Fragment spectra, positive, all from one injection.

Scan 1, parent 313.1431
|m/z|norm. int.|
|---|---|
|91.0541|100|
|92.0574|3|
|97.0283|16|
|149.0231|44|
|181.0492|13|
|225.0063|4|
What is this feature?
Benzyl butyl phthalate, CCCCOC(=O)c1ccccc1C(=O)OCc1ccccc1 or a close isomer (C19H20O4, [M+H]+). Class: Benzene and substituted derivatives. RT = 7.7 min.
Assigned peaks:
  91.0541: C7H7+
  97.0283: C5H5O2+
  149.0231: C8H5O3+
  181.0492: C9H9O4+
Chance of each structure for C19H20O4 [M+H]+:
  Benzyl butyl phthalate, CCCCOC(=O)c1ccccc1C(=O)OCc1ccccc1: 47%
  none of these: 53%

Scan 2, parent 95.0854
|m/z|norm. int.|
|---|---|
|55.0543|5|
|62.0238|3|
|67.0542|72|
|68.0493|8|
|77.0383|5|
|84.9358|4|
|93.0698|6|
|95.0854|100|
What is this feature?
The ion is C7H11+. RT = 7.8 min.
Assigned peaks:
  55.0543: C4H7+ (loss of C3H4)
  67.0542: C5H7+ (loss of C2H4)
  95.0854: C7H11+ (precursor)

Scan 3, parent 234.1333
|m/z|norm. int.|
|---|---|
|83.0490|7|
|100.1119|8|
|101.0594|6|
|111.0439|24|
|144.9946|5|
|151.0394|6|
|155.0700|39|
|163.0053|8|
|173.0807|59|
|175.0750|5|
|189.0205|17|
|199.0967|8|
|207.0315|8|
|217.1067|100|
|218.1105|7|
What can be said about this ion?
The ion is C10H20NO5+. RT = 7.8 min.
Assigned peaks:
  83.0490: C5H7O+
  101.0594: C5H9O2+
  111.0439: C6H7O2+
  155.0700: C8H11O3+ (loss of C2H9NO2)
  173.0807: C8H13O4+ (loss of C2H7NO)
  199.0967: C10H15O4+ (loss of H2O + NH3)
  217.1067: C10H17O5+ (loss of NH3)

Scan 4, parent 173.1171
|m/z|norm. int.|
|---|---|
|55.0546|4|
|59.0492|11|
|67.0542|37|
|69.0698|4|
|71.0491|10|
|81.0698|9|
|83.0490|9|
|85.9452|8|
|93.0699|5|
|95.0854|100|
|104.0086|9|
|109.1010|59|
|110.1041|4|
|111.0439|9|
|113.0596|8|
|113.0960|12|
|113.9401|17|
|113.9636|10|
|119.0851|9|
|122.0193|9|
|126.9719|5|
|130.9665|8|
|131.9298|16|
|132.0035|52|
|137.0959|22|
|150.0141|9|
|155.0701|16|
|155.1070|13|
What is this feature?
Ion C9H17O3+, likely [M+H]+ of C9H16O3; structure open. RT = 7.8 min.
Assigned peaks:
  59.0492: C3H7O+
  67.0542: C5H7+
  69.0698: C5H9+
  71.0491: C4H7O+
  81.0698: C6H9+ (loss of C3H8O3)
  83.0490: C5H7O+ (loss of C4H10O2)
  93.0699: C7H9+ (loss of C2H8O3)
  95.0854: C7H11+ (loss of C2H6O3)
  109.1010: C8H13+ (loss of CH2O2 + H2O)
  111.0439: C6H7O2+ (loss of C3H10O)
  113.0596: C6H9O2+ (loss of C3H8O)
  113.0960: C7H13O+ (loss of C2H4O2)
  119.0851: C9H11+ (loss of 3 H2O)
  137.0959: C9H13O+ (loss of 2 H2O)
  155.1070: C9H15O2+ (loss of H2O)

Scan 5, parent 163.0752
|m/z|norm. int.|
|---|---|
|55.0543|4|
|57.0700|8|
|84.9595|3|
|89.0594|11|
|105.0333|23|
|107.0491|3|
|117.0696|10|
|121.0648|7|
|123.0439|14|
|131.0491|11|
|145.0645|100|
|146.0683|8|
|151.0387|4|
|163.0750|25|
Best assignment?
The ion is C10H11O2+. RT = 7.9 min.
Assigned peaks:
  55.0543: C4H7+
  105.0333: C7H5O+ (loss of C3H6O)
  117.0696: C9H9+ (loss of CH2O2)
  121.0648: C8H9O+ (loss of C2H2O)
  123.0439: C7H7O2+ (loss of C3H4)
  131.0491: C9H7O+ (loss of CH4O)
  145.0645: C10H9O+ (loss of H2O)
  163.0750: C10H11O2+ (precursor)

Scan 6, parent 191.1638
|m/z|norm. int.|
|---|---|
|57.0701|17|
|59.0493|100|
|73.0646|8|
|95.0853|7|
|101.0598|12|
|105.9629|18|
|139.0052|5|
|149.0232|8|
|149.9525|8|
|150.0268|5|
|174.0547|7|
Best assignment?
Ion C10H23O3+, likely [M+H]+ of C10H22O3; structure open. Class: Organooxygen compounds. RT = 7.9 min.
Assigned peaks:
  57.0701: C4H9+
  59.0493: C3H7O+
  73.0646: C4H9O+
  95.0853: C7H11+ (loss of C3H12O3)
  101.0598: C5H9O2+ (loss of C5H14O)
Chance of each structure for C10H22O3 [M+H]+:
  1-(1-butoxypropan-2-yloxy)propan-2-ol, CCCCOCC(C)OCC(C)O: 20%
  2-(2-butoxypropoxy)propan-1-ol, CCCCOC(C)COC(C)CO: 4%
  none of these: 76%

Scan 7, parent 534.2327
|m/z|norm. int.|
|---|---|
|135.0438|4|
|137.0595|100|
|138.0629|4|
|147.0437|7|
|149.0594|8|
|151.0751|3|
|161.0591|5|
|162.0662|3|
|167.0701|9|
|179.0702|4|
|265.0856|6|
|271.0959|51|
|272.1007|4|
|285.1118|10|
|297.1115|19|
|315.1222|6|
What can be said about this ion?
Ion C27H36NO10+, likely [M+NH4]+ of C27H32O10; structure open. Class: Dibenzylbutane lignans. RT = 7.9 min.
Assigned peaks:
  135.0438: C8H7O2+
  137.0595: C8H9O2+
  147.0437: C9H7O2+
  149.0594: C9H9O2+
  161.0591: C10H9O2+
  167.0701: C9H11O3+
  265.0856: C17H13O3+
  271.0959: C16H15O4+
  285.1118: C17H17O4+
  297.1115: C18H17O4+
  315.1222: C18H19O5+
Chance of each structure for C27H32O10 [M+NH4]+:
  COc1cc(C(O)C(CO)Oc2ccc(C(O)C(CO)c3ccc(O)c(OC)c3)cc2OC)ccc1O: 44%
  COc1cc(C(O)C(CO)Oc2ccc(C(O)C(CO)Oc3ccccc3OC)cc2OC)ccc1O: 6%
  none of these: 50%

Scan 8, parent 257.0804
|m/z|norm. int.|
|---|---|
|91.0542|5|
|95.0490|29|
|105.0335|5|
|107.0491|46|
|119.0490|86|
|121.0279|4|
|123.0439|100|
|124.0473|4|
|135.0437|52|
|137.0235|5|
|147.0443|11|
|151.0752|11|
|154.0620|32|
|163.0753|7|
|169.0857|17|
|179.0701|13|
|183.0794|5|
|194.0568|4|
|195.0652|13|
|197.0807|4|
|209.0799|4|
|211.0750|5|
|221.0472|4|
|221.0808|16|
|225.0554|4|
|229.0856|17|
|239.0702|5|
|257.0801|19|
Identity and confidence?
The ion is C15H13O4+. RT = 7.9 min.
Assigned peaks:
  91.0542: C7H7+
  95.0490: C6H7O+
  105.0335: C7H5O+
  107.0491: C7H7O+
  119.0490: C8H7O+
  123.0439: C7H7O2+
  135.0437: C8H7O2+
  137.0235: C7H5O3+
  147.0443: C9H7O2+
  183.0794: C13H11O+ (loss of C2H2O3)
  211.0750: C14H11O2+ (loss of CH2O2)
  225.0554: C14H9O3+ (loss of CH4O)
  229.0856: C14H13O3+ (loss of CO)
  239.0702: C15H11O3+ (loss of H2O)
  257.0801: C15H13O4+ (precursor)

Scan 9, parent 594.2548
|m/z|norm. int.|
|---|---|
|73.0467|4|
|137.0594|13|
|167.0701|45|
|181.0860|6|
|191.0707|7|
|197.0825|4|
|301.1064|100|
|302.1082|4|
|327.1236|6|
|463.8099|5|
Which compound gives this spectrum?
Ion C29H40NO12+, likely [M+NH4]+ of C29H36O12; structure open. RT = 8.0 min.
Assigned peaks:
  137.0594: C8H9O2+
  167.0701: C9H11O3+
  181.0860: C10H13O3+
  191.0707: C11H11O3+
  301.1064: C17H17O5+
  327.1236: C19H19O5+

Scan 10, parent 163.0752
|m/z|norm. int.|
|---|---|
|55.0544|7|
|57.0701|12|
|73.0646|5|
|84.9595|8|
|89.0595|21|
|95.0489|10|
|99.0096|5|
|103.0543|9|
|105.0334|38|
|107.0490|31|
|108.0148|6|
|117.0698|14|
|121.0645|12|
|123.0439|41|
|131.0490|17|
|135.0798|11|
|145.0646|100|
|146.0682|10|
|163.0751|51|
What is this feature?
The ion is C10H11O2+. RT = 8.0 min.
Assigned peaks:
  55.0544: C4H7+
  95.0489: C6H7O+ (loss of C4H4O)
  103.0543: C8H7+ (loss of C2H4O2)
  105.0334: C7H5O+ (loss of C3H6O)
  107.0490: C7H7O+ (loss of C3H4O)
  117.0698: C9H9+ (loss of CH2O2)
  121.0645: C8H9O+ (loss of C2H2O)
  123.0439: C7H7O2+ (loss of C3H4)
  131.0490: C9H7O+ (loss of CH4O)
  135.0798: C9H11O+ (loss of CO)
  145.0646: C10H9O+ (loss of H2O)
  163.0751: C10H11O2+ (precursor)

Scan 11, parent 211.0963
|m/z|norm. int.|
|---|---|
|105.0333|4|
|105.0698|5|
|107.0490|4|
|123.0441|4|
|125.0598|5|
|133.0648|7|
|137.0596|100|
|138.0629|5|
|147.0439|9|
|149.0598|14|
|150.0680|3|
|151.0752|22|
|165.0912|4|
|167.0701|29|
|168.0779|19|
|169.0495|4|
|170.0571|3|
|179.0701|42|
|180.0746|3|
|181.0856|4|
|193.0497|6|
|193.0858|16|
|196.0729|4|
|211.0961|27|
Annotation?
Ion C11H15O4+, likely [M+H]+ of C11H14O4; structure open. RT = 8.0 min.
Assigned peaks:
  105.0333: C7H5O+
  105.0698: C8H9+
  107.0490: C7H7O+
  123.0441: C7H7O2+ (loss of C4H8O2)
  125.0598: C7H9O2+ (loss of C4H6O2)
  133.0648: C9H9O+ (loss of C2H6O3)
  137.0596: C8H9O2+ (loss of C3H6O2)
  147.0439: C9H7O2+ (loss of C2H8O2)
  149.0598: C9H9O2+ (loss of C2H6O2)
  151.0752: C9H11O2+ (loss of C2H4O2)
  167.0701: C9H11O3+ (loss of C2H4O)
  168.0779: C9H12O3+•
  169.0495: C8H9O4+ (loss of C3H6)
  179.0701: C10H11O3+ (loss of CH4O)
  193.0858: C11H13O3+ (loss of H2O)
  211.0961: C11H15O4+ (precursor)

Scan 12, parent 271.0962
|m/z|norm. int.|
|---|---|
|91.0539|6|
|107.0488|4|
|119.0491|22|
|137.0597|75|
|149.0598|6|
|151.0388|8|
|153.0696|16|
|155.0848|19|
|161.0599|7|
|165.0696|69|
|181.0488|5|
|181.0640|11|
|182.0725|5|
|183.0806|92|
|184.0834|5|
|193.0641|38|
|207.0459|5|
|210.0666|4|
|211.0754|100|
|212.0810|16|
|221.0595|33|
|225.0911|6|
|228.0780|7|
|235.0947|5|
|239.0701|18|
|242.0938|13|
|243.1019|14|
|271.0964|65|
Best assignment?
The ion is C16H15O4+. Class: Stilbenes. RT = 8.1 min.
Assigned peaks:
  91.0539: C7H7+
  107.0488: C7H7O+
  119.0491: C8H7O+
  137.0597: C8H9O2+
  149.0598: C9H9O2+
  151.0388: C8H7O3+
  153.0696: C12H9+
  155.0848: C12H11+
  161.0599: C10H9O2+
  165.0696: C13H9+
  181.0488: C9H9O4+ (loss of C7H6)
  181.0640: C13H9O+ (loss of C3H6O3)
  183.0806: C13H11O+ (loss of C3H4O3)
  193.0641: C14H9O+ (loss of C2H6O3)
  211.0754: C14H11O2+ (loss of C2H4O2)
  221.0595: C15H9O2+ (loss of CH6O2)
  225.0911: C15H13O2+ (loss of CH2O2)
  239.0701: C15H11O3+ (loss of CH4O)
  242.0938: C15H14O3+•
  243.1019: C15H15O3+ (loss of CO)
  271.0964: C16H15O4+ (precursor)

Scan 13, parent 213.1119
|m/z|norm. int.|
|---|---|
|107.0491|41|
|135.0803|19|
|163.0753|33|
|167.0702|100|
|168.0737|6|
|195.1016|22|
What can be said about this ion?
The ion is C11H17O4+. Class: Phenols. RT = 8.1 min.
Assigned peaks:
  107.0491: C7H7O+
  135.0803: C9H11O+ (loss of C2H6O3)
  163.0753: C10H11O2+ (loss of CH6O2)
  167.0702: C9H11O3+ (loss of C2H6O)
  195.1016: C11H15O3+ (loss of H2O)

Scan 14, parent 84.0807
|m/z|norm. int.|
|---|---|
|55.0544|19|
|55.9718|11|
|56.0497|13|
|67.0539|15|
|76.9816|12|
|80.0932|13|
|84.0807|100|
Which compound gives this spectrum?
Ion C5H10N+, likely [M+H]+ of C5H9N; structure open. RT = 8.1 min.
Assigned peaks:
  55.0544: C4H7+ (loss of CH3N)
  56.0497: C3H6N+ (loss of C2H4)
  67.0539: C5H7+ (loss of NH3)
  84.0807: C5H10N+ (precursor)
Chance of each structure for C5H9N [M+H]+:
  4-ethyl-2-azabicyclo[1.1.0]butane, CCC1C2NC12: 20%
  1,4-dimethyl-2-azabicyclo[1.1.0]butane, CC1C2NC12C: 14%
  1,2,3,6-Tetrahydropyridine, C1=CCNCC1: 10%
  none of these: 56%

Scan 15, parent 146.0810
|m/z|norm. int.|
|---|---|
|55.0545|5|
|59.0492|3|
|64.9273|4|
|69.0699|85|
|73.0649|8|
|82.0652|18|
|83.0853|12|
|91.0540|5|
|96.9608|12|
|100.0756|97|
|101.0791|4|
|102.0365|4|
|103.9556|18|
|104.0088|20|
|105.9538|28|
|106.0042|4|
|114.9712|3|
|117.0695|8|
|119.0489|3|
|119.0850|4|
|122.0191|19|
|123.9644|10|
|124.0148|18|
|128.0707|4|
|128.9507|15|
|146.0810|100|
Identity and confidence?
Ion C6H12NO3+, likely [M+H]+ of C6H11NO3; structure open. Class: Carboxylic acids and derivatives. RT = 8.1 min.
Assigned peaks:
  55.0545: C4H7+ (loss of C2H5NO3)
  69.0699: C5H9+ (loss of CH3NO3)
  73.0649: C4H9O+ (loss of C2H3NO2)
  82.0652: C5H8N+ (loss of CH2O2 + H2O)
  100.0756: C5H10NO+ (loss of CH2O2)
  146.0810: C6H12NO3+ (precursor)
Chance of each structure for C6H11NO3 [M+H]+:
  CN1CC(O)CC1C(=O)O: 6%
  O=C(O)C1CCC(O)CN1: 6%
  O=C(O)C1CC(O)CCN1: 3%
  none of these: 85%

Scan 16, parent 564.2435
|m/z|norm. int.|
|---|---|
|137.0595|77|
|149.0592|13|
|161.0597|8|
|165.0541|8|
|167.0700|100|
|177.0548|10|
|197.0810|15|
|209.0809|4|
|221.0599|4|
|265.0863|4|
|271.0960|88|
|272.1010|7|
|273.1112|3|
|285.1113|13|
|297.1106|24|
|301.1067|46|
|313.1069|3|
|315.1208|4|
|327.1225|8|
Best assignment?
Ion C28H38NO11+, likely [M+NH4]+ of C28H34O11; structure open. RT = 8.1 min.
Assigned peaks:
  137.0595: C8H9O2+
  149.0592: C9H9O2+
  161.0597: C10H9O2+
  165.0541: C9H9O3+
  167.0700: C9H11O3+
  177.0548: C10H9O3+
  197.0810: C10H13O4+
  265.0863: C17H13O3+
  271.0960: C16H15O4+
  285.1113: C17H17O4+
  297.1106: C18H17O4+
  301.1067: C17H17O5+
  327.1225: C19H19O5+

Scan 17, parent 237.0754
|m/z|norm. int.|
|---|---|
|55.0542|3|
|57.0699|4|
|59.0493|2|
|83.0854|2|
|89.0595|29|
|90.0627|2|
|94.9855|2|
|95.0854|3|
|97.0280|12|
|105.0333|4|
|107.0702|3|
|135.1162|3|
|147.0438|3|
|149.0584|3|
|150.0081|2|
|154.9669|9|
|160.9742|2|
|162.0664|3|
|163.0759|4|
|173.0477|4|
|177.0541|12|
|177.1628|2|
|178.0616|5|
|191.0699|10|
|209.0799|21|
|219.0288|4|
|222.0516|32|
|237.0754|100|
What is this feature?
Ion C12H13O5+, likely [M+H]+ of C12H12O5; structure open. RT = 8.2 min.
Assigned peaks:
  55.0542: C4H7+
  57.0699: C4H9+
  59.0493: C3H7O+
  89.0595: C4H9O2+
  97.0280: C5H5O2+
  105.0333: C7H5O+
  147.0438: C9H7O2+ (loss of C3H6O3)
  149.0584: C9H9O2+ (loss of C3H4O3)
  163.0759: C10H11O2+ (loss of C2H2O3)
  177.0541: C10H9O3+ (loss of C2H4O2)
  178.0616: C10H10O3+•
  191.0699: C11H11O3+ (loss of CH2O2)
  209.0799: C11H13O4+ (loss of CO)
  222.0516: C11H10O5+•
  237.0754: C12H13O5+ (precursor)
Chance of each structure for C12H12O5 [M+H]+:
  6,7,8-trimethoxychromen-2-one, COc1cc2ccc(=O)oc2c(OC)c1OC: 12%
  none of these: 88%

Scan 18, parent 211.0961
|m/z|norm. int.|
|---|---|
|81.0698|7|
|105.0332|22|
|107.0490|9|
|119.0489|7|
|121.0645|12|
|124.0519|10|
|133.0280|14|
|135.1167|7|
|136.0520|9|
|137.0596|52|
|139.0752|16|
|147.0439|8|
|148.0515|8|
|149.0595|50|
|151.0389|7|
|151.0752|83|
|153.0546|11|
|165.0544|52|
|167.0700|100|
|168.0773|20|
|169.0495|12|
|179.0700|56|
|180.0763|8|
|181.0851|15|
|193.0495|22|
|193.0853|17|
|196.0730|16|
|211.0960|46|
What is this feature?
The ion is C11H15O4+. RT = 8.2 min.
Assigned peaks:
  81.0698: C6H9+
  105.0332: C7H5O+
  107.0490: C7H7O+
  119.0489: C8H7O+ (loss of C3H8O3)
  121.0645: C8H9O+ (loss of C3H6O3)
  124.0519: C7H8O2+•
  133.0280: C8H5O2+ (loss of C3H10O2)
  137.0596: C8H9O2+ (loss of C3H6O2)
  139.0752: C8H11O2+ (loss of C3H4O2)
  147.0439: C9H7O2+ (loss of C2H8O2)
  149.0595: C9H9O2+ (loss of C2H6O2)
  151.0389: C8H7O3+ (loss of C3H8O)
  151.0752: C9H11O2+ (loss of C2H4O2)
  153.0546: C8H9O3+ (loss of C3H6O)
  165.0544: C9H9O3+ (loss of C2H6O)
  167.0700: C9H11O3+ (loss of C2H4O)
  168.0773: C9H12O3+•
  169.0495: C8H9O4+ (loss of C3H6)
  179.0700: C10H11O3+ (loss of CH4O)
  181.0851: C10H13O3+ (loss of CH2O)
  193.0853: C11H13O3+ (loss of H2O)
  196.0730: C10H12O4+•
  211.0960: C11H15O4+ (precursor)

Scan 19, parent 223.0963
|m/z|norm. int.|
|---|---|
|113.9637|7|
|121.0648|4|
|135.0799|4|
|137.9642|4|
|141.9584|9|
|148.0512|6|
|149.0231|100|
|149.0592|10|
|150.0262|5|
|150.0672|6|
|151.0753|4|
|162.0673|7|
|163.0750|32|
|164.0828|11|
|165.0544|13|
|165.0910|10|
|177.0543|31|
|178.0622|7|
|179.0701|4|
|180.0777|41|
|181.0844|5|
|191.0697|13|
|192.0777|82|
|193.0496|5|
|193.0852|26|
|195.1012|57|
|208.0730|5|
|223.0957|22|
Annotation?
The ion is C12H15O4+. RT = 8.2 min.
Assigned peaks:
  121.0648: C8H9O+
  149.0231: C8H5O3+ (loss of C4H10O)
  149.0592: C9H9O2+ (loss of C3H6O2)
  163.0750: C10H11O2+ (loss of C2H4O2)
  164.0828: C10H12O2+•
  165.0544: C9H9O3+ (loss of C3H6O)
  165.0910: C10H13O2+ (loss of C2H2O2)
  177.0543: C10H9O3+ (loss of C2H6O)
  180.0777: C10H12O3+•
  181.0844: C10H13O3+ (loss of C2H2O)
  191.0697: C11H11O3+ (loss of CH4O)
  192.0777: C11H12O3+•
  193.0496: C10H9O4+ (loss of C2H6)
  193.0852: C11H13O3+ (loss of CH2O)
  195.1012: C11H15O3+ (loss of CO)
  223.0957: C12H15O4+ (precursor)

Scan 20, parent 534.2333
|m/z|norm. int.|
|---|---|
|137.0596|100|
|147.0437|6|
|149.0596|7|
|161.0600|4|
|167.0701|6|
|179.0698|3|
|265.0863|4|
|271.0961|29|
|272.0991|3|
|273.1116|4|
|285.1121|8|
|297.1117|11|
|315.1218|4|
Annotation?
Ion C27H36NO10+, likely [M+NH4]+ of C27H32O10; structure open. Class: Dibenzylbutane lignans. RT = 8.3 min.
Assigned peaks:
  137.0596: C8H9O2+
  147.0437: C9H7O2+
  149.0596: C9H9O2+
  161.0600: C10H9O2+
  167.0701: C9H11O3+
  265.0863: C17H13O3+
  271.0961: C16H15O4+
  285.1121: C17H17O4+
  297.1117: C18H17O4+
  315.1218: C18H19O5+
Chance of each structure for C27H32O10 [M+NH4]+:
  COc1cc(C(O)C(CO)Oc2ccc(C(O)C(CO)c3ccc(O)c(OC)c3)cc2OC)ccc1O: 44%
  COc1cc(C(O)C(CO)Oc2ccc(C(O)C(CO)Oc3ccccc3OC)cc2OC)ccc1O: 6%
  none of these: 50%

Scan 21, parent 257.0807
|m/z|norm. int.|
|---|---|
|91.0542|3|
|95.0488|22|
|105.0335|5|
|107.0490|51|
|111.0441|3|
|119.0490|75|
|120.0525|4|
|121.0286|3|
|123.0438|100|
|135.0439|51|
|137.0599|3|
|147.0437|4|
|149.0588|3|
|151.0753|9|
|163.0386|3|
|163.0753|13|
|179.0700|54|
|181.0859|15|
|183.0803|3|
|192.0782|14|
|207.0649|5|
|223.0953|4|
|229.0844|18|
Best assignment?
Ion C15H13O4+, likely [M+H]+ of C15H12O4; structure open. RT = 8.3 min.
Assigned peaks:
  95.0488: C6H7O+
  105.0335: C7H5O+
  107.0490: C7H7O+
  119.0490: C8H7O+
  123.0438: C7H7O2+
  135.0439: C8H7O2+
  207.0649: C11H11O4+ (loss of C4H2)
  229.0844: C14H13O3+ (loss of CO)

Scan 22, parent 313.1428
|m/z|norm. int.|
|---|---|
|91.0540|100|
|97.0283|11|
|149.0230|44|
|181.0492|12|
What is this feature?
Benzyl butyl phthalate, CCCCOC(=O)c1ccccc1C(=O)OCc1ccccc1 or a close isomer (C19H20O4, [M+H]+). Class: Benzene and substituted derivatives. RT = 8.3 min.
Assigned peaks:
  91.0540: C7H7+
  97.0283: C5H5O2+
  149.0230: C8H5O3+
  181.0492: C9H9O4+
Chance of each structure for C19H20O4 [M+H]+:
  Benzyl butyl phthalate, CCCCOC(=O)c1ccccc1C(=O)OCc1ccccc1: 42%
  none of these: 58%

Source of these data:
The study covers: Aspergillaceae sp., Meruliaceae sp.
MS platform: Q Exactive Plus
Sample: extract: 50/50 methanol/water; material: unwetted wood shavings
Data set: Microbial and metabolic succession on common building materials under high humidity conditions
